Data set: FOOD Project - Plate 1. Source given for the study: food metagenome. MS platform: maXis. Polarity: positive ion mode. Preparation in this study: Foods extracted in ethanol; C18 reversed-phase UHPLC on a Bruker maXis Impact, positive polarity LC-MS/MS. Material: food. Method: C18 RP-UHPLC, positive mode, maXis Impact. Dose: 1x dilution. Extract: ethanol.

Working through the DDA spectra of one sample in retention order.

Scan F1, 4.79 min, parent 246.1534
x:58.997; i:108,
x:76.021; i:55; assignment:C2H6NS+ loss of C10H18O2,
x:81.070; i:190; assignment:C6H9+ loss of C6H15NO2S,
x:83.087; i:101; assignment:C6H11+ loss of C6H13NO2S,
x:86.990; i:241; assignment:C3H3OS+ loss of C9H21NO,
x:87.026; i:200; assignment:C4H7S+ loss of C8H17NO2,
x:88.021; i:77; assignment:C3H6NS+ loss of C9H18O2,
x:101.042; i:53; assignment:C5H9S+ loss of C7H15NO2,
x:105.002; i:115; assignment:C3H5O2S+ loss of C9H19N,
x:116.053; i:125; assignment:C5H10NS+ loss of C7H14O2,
x:142.160; i:1000; assignment:C9H20N+ loss of C3H4O2S,
x:154.161; i:47; assignment:C10H20N+ loss of C2H4O2S,
x:166.160; i:74; assignment:C11H20N+ loss of CH4O2S,
x:183.122; i:67; assignment:C11H19S+ loss of CH5NO2,
x:200.147; i:417; assignment:C11H22NS+ loss of CH2O2,
x:201.151; i:44,
x:229.127; i:135; assignment:C12H21O2S+ loss of NH3,
x:246.153; i:203; assignment:precursor
Result: Ion formula C12H24NO2S+; adduct and structure open. Likely class: Carboxylic acids and derivatives. Confidence 1.00.

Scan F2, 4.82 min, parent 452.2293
x:198.093; i:173; assignment:C13H12NO+,
x:216.103; i:697; assignment:C13H14NO2+,
x:217.107; i:117,
x:254.155; i:584; assignment:C17H20NO+ loss of C6H14O7,
x:255.158; i:100,
x:272.166; i:1000; assignment:C17H22NO2+ loss of C6H12O6,
x:273.169; i:209,
x:290.177; i:216; assignment:C17H24NO3+ loss of C6H10O5,
x:291.180; i:42,
x:434.218; i:49; assignment:C23H32NO7+ loss of H2O
Result: Ion C23H34NO8+, likely [M+H]+ of C23H33NO8; structure open. Confidence 0.94.

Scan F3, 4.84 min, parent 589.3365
x:86.097; i:863; assignment:C5H12N+,
x:120.081; i:844; assignment:C8H10N+,
x:143.119; i:619; assignment:C7H15N2O+,
x:171.114; i:803; assignment:C8H15N2O2+,
x:205.098; i:549; assignment:C11H13N2O2+,
x:233.166; i:545; assignment:C14H21N2O+,
x:245.166; i:529; assignment:C15H21N2O+,
x:254.151; i:895; assignment:C12H20N3O3+,
x:261.161; i:425; assignment:C15H21N2O2+,
x:272.162; i:437; assignment:C12H22N3O4+,
x:273.162; i:692; assignment:C16H21N2O2+,
x:311.173; i:1000; assignment:C14H23N4O4+,
x:318.183; i:769; assignment:C17H24N3O3+,
x:329.184; i:468; assignment:C14H25N4O5+,
x:458.242; i:712; assignment:C23H32N5O5+ loss of C6H13NO2,
x:543.330; i:433; assignment:C28H43N6O5+ loss of CH2O2,
x:561.343; i:468; assignment:C28H45N6O6+ loss of CO,
x:571.327; i:682; assignment:C29H43N6O6+ loss of H2O
Result: Ion C29H45N6O7+, likely [M+H]+ of C29H44N6O7; structure open. Likely class: Carboxylic acids and derivatives. Confidence 0.99.

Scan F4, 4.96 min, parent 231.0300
x:89.038; i:127,
x:91.053; i:60,
x:104.026; i:79,
x:109.029; i:66,
x:119.049; i:77,
x:132.020; i:166,
x:134.038; i:115,
x:143.014; i:149,
x:145.030; i:293; assignment:C9H5O2+ loss of C3H2O3,
x:147.046; i:120,
x:160.016; i:611,
x:173.022; i:86,
x:175.040; i:888; assignment:C10H7O3+ loss of C2O2,
x:188.011; i:1000,
x:189.013; i:65,
x:203.036; i:578; assignment:C11H7O4+ loss of CO,
x:218.021; i:934; assignment:C11H6O5+•,
x:231.029; i:168; assignment:precursor
Result: Ion formula C12H7O5+; adduct and structure open. Confidence 0.95.

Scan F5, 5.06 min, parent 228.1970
x:67.055; i:200; assignment:C5H7+ loss of C8H19NO2,
x:79.056; i:92; assignment:C6H7+ loss of C7H19NO2,
x:81.071; i:467; assignment:C6H9+ loss of C7H17NO2,
x:83.087; i:94; assignment:C6H11+ loss of C7H15NO2,
x:91.055; i:68; assignment:C7H7+ loss of C6H19NO2,
x:93.071; i:190; assignment:C7H9+ loss of C6H17NO2,
x:95.087; i:1000; assignment:C7H11+ loss of C6H15NO2,
x:96.090; i:47,
x:105.071; i:71; assignment:C8H9+ loss of C5H17NO2,
x:109.101; i:340; assignment:C8H13+ loss of C5H13NO2,
x:119.089; i:66,
x:123.115; i:90,
x:133.103; i:102; assignment:C10H13+ loss of C3H13NO2,
x:160.017; i:69,
x:165.162; i:46,
x:175.039; i:92,
x:175.150; i:94,
x:186.056; i:49
Result: Ion formula C13H26NO2+; adduct and structure open. Confidence 1.00.

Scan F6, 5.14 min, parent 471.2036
x:95.014; i:157; assignment:C5H3O2+,
x:105.070; i:94; assignment:C8H9+,
x:133.065; i:114; assignment:C9H9O+,
x:161.061; i:1000; assignment:C10H9O2+,
x:162.064; i:121,
x:175.076; i:83; assignment:C11H11O2+,
x:175.113; i:76,
x:187.077; i:96; assignment:C12H11O2+,
x:197.097; i:79; assignment:C14H13O+,
x:205.051; i:120; assignment:C11H9O4+,
x:213.092; i:150; assignment:C14H13O2+,
x:339.196; i:90; assignment:C22H27O3+ loss of C4H4O5,
x:367.193; i:84; assignment:C23H27O4+ loss of C3H4O4,
x:407.187; i:73; assignment:C25H27O5+ loss of CH2O2 + H2O,
x:425.198; i:633; assignment:C25H29O6+ loss of CH2O2,
x:426.201; i:187,
x:427.212; i:93; assignment:C25H31O6+ loss of CO2,
x:471.203; i:106; assignment:precursor
Result: Tentative: Limonin (C26H30O8, [M+H]+), CC1(C)OC2CC(=O)OCC23C1CC(=O)C1(C)C3CCC2(C)C(c3ccoc3)OC(=O)C3OC321, or a close isomer. Class: Lipids and lipid-like molecules > Prenol lipids.

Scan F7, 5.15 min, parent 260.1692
x:81.069; i:227; assignment:C6H9+ loss of C7H17NO2S,
x:83.087; i:117; assignment:C6H11+ loss of C7H15NO2S,
x:86.991; i:188; assignment:C3H3OS+ loss of C10H23NO,
x:87.027; i:145; assignment:C4H7S+ loss of C9H19NO2,
x:95.086; i:174; assignment:C7H11+ loss of C6H15NO2S,
x:101.041; i:80,
x:105.001; i:91; assignment:C3H5O2S+ loss of C10H21N,
x:116.053; i:114; assignment:C5H10NS+ loss of C8H16O2,
x:120.013; i:74,
x:124.113; i:445; assignment:C8H14N+ loss of C5H12O2S,
x:136.053; i:113,
x:145.051; i:186,
x:156.176; i:1000; assignment:C10H22N+ loss of C3H4O2S,
x:180.172; i:111,
x:202.108; i:367,
x:214.164; i:551; assignment:C12H24NS+ loss of CH2O2,
x:243.143; i:284; assignment:C13H23O2S+ loss of NH3,
x:260.170; i:307; assignment:precursor
Result: Ion C13H26NO2S+; neutral C13H25NO2S, RDBE 2; structure open.

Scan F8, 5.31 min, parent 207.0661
x:91.053; i:80,
x:106.045; i:55,
x:119.046; i:72,
x:121.066; i:249; assignment:C8H9O+ loss of C3H2O3,
x:134.036; i:54,
x:135.045; i:78; assignment:C8H7O2+ loss of C3H4O2,
x:146.038; i:81; assignment:C9H6O2+•,
x:148.054; i:141,
x:149.025; i:365; assignment:C8H5O3+ loss of C3H6O,
x:150.027; i:62,
x:151.077; i:140,
x:162.031; i:63,
x:163.040; i:278; assignment:C9H7O3+ loss of C2H4O,
x:163.076; i:103; assignment:C10H11O2+ loss of CO2,
x:164.048; i:488; assignment:C9H8O3+•,
x:191.039; i:131,
x:192.043; i:802; assignment:C10H8O4+•,
x:207.067; i:1000; assignment:precursor
Result: C11H10O4, seen as [M+H]+. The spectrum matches Citropten, c12ccc(=O)oc1cc(OC)cc2OC (MSI level 2). Stereochemistry is not determined. Class: Phenylpropanoids and polyketides > Coumarins and derivatives.
